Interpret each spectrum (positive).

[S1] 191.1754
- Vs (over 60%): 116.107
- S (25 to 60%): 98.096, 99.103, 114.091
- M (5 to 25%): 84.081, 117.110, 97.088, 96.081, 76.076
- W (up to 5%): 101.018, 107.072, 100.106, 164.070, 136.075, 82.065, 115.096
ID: Composition C9H23N2O2+; not identified further. Another ion of the same compound would help confirm this. Elutes at 17 s.
Peak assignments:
  76.076 C3H10NO+
  84.081 C5H10N+
  96.081 C6H10N+ (C3H13NO2 lost)
  98.096 C6H12N+ (C3H11NO2 lost)
  114.091 C6H12NO+ (C3H11NO lost)
  116.107 C6H14NO+ (C3H9NO lost)

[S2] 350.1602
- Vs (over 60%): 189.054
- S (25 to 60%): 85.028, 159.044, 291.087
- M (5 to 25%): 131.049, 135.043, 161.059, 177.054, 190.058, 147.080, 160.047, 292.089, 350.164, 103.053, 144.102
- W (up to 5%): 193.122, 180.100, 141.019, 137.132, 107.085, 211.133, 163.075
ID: Composition C18H24NO6+; not identified further. Elutes at 211 s.
Peak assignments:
  85.028 C4H5O2+
  103.053 C8H7+
  131.049 C9H7O+
  135.043 C8H7O2+
  137.132 C10H17+
  141.019 C6H5O4+
  144.102 C7H14NO2+
  147.080 C10H11O+
  159.044 C10H7O2+
  161.059 C10H9O2+
  177.054 C10H9O3+
  189.054 C11H9O3+
  193.122 C12H17O2+

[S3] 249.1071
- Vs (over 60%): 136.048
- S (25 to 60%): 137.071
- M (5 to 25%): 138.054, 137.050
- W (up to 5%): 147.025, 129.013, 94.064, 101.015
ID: Composition C8H14N6NaO2+; not identified further. Another ion of the same compound would help confirm this. Elutes at 16 s.
Peak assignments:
  136.048 C4H7N3NaO+

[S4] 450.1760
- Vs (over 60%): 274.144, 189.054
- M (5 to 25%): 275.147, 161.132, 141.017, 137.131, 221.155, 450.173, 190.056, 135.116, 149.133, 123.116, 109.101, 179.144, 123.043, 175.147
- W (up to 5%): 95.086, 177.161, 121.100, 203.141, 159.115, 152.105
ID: Likely formula C22H27NO9 ([M+H]+, ion C22H28NO9+). Elutes at 232 s.
Peak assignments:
  95.086 C7H11+
  109.101 C8H13+
  123.043 C7H7O2+
  123.116 C9H15+
  135.116 C10H15+
  137.131 C10H17+
  141.017 C6H5O4+
  149.133 C11H17+
  161.132 C12H17+
  189.054 C11H9O3+
  274.144 C16H20NO3+
  450.173 C22H28NO9+ (precursor)
Ranked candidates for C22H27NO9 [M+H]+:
  O=C(O)C1OC(Oc2cc(C=CC=CC(=O)N3CCCCC3)ccc2O)C(O)C(O)C1O 0.19
  O=C(O)C1OC(Oc2ccc(C=CC=CC(=O)N3CCCCC3)cc2O)C(O)C(O)C1O (in silico) 0.07
  none of these 0.74

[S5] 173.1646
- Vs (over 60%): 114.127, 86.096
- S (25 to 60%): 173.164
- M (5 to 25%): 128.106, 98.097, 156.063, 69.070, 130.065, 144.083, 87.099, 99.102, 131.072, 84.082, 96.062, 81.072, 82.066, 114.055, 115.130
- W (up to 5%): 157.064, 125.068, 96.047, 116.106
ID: Composition C9H21N2O+; not identified further. Elutes at 21 s.
Peak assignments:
  69.070 C5H9+
  86.096 C5H12N+ (C4H9NO lost)
  98.097 C6H12N+ (C3H9NO lost)
  114.127 C7H16N+ (C2H5NO lost)
  128.106 C7H14NO+ (C2H7N lost)
  173.164 C9H21N2O+ (precursor)

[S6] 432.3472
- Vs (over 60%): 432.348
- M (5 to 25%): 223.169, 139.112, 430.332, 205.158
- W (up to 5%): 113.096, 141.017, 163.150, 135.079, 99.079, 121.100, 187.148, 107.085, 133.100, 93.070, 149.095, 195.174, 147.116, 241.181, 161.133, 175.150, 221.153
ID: Composition C27H46NO3+; not identified further. Elutes at 237 s.
Peak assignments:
  93.070 C7H9+
  99.079 C6H11O+
  107.085 C8H11+
  113.096 C7H13O+
  121.100 C9H13+
  133.100 C10H13+
  139.112 C9H15O+
  147.116 C11H15+
  149.095 C10H13O+
  161.133 C12H17+
  187.148 C14H19+
  195.174 C13H23O+
  205.158 C14H21O+
  221.153 C14H21O2+
  223.169 C14H23O2+
  432.348 C27H46NO3+ (precursor)

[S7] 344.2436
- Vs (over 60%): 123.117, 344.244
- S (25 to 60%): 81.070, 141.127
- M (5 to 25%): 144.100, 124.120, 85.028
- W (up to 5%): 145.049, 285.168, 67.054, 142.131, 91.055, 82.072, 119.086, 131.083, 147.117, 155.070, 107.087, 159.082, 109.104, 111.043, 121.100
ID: Composition C18H34NO5+; not identified further. Elutes at 254 s.
Peak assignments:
  81.070 C6H9+
  85.028 C4H5O2+
  123.117 C9H15+
  141.127 C9H17O+
  145.049 C6H9O4+
  344.244 C18H34NO5+ (precursor)

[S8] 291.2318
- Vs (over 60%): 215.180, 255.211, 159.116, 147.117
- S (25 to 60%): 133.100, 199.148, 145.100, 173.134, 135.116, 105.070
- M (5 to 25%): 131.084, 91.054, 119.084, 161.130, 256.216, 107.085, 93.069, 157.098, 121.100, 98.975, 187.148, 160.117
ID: Likely formula C19H30O2 ([M+H]+, ion C19H31O2+). Elutes at 285 s.
Peak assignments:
  91.054 C7H7+
  105.070 C8H9+
  107.085 C8H11+
  133.100 C10H13+
  135.116 C10H15+
  145.100 C11H13+
  147.117 C11H15+
  159.116 C12H15+
  187.148 C14H19+
  215.180 C16H23+ (C3H8O2 lost)
  255.211 C19H27+ (2 H2O lost)
Ranked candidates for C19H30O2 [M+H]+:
  Androsterone, CC12CCC3C(CCC4CC(O)CCC43C)C1CCC2=O 0.23
  CC12CCC(O)CC1CCC1C3CCC(=O)CC3CCC12 0.06
  3-Hydroxyandrostan-16-one, CC12CCC3C(CCC4CC(O)CCC43C)C1CC(=O)C2 0.06
  CC12CCC3C(CCC4(C)C(=O)CCC34)C1CCC(O)C2 0.03
  none of these 0.62

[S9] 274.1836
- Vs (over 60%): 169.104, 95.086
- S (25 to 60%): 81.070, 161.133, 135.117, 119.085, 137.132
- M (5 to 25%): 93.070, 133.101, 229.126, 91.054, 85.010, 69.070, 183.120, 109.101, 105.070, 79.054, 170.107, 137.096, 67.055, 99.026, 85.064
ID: Best ion formula, uncertain: C14H28NO2S+. Elutes at 280 s.
Peak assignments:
  67.055 C5H7+
  69.070 C5H9+
  79.054 C6H7+
  81.070 C6H9+
  85.010 C4H5S+
  85.064 C5H9O+
  91.054 C7H7+
  93.070 C7H9+
  95.086 C7H11+
  99.026 C5H7S+
  105.070 C8H9+
  109.101 C8H13+
  119.085 C9H11+
  133.101 C10H13+
  135.117 C10H15+
  137.096 C9H13O+
  137.132 C10H17+
  161.133 C12H17+
  169.104 C10H17S+
  183.120 C11H19S+ (C3H9NO2 lost)
  229.126 C12H21O2S+ (C2H7N lost)

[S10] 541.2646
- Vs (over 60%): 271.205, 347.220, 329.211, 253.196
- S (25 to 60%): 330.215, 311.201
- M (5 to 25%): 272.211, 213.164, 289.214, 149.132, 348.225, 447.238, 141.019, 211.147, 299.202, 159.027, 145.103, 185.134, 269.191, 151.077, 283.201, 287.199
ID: Likely formula C27H40O11 ([M+H]+, ion C27H41O11+). Likely class: Steroids and steroid derivatives. Elutes at 244 s.
Peak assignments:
  149.132 C11H17+
  211.147 C16H19+
  213.164 C16H21+
  271.205 C19H27O+
  287.199 C19H27O2+
  311.201 C21H27O2+
  329.211 C21H29O3+
  347.220 C21H31O4+
  447.238 C25H35O7+ (C2H6O4 lost)
Ranked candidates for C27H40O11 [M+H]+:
  CC12CCC(OC3OC(C(=O)O)C(O)C(O)C3O)CC1CCC1C2C(=O)CC2(C)C1CCC2(O)C(=O)CO 0.14
  CC12CCC(O)CC1CCC1C2C(=O)CC2(C)C1CCC2(O)C(=O)COC1OC(C(=O)O)C(O)C(O)C1O 0.10
  Tetrahydroaldosterone-3-glucuronide, CC12CCC(OC3OC(C(=O)O)C(O)C(O)C3O)CC1CCC1C2C2CC3(C(O)O2)C(C(=O)CO)CCC13 0.07
  none of these 0.69

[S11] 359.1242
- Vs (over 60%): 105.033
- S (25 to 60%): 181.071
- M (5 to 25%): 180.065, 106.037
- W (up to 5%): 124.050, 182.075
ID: Composition C18H19N2O6+; not identified further. Elutes at 57 s.
Peak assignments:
  105.033 C7H5O+
  180.065 C9H10NO3+
Ranked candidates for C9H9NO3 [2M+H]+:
  Hippuric acid, O=C(O)CNC(=O)c1ccccc1 0.30
  none of these 0.70

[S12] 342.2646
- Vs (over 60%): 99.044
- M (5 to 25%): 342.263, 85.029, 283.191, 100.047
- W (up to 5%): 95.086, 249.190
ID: Composition C19H36NO4+; not identified further. Likely class: Fatty Acyls. Elutes at 319 s.
Peak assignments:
  95.086 C7H11+
  99.044 C5H7O2+
  342.263 C19H36NO4+ (precursor)

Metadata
Organism: Homo sapiens
MS platform: maXis
Study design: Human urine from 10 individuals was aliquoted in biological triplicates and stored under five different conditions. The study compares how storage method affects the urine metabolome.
Material: urine
Treatment: storage in freezer for 1 month
Project: Urine Storage Study 5.16.22
MassIVE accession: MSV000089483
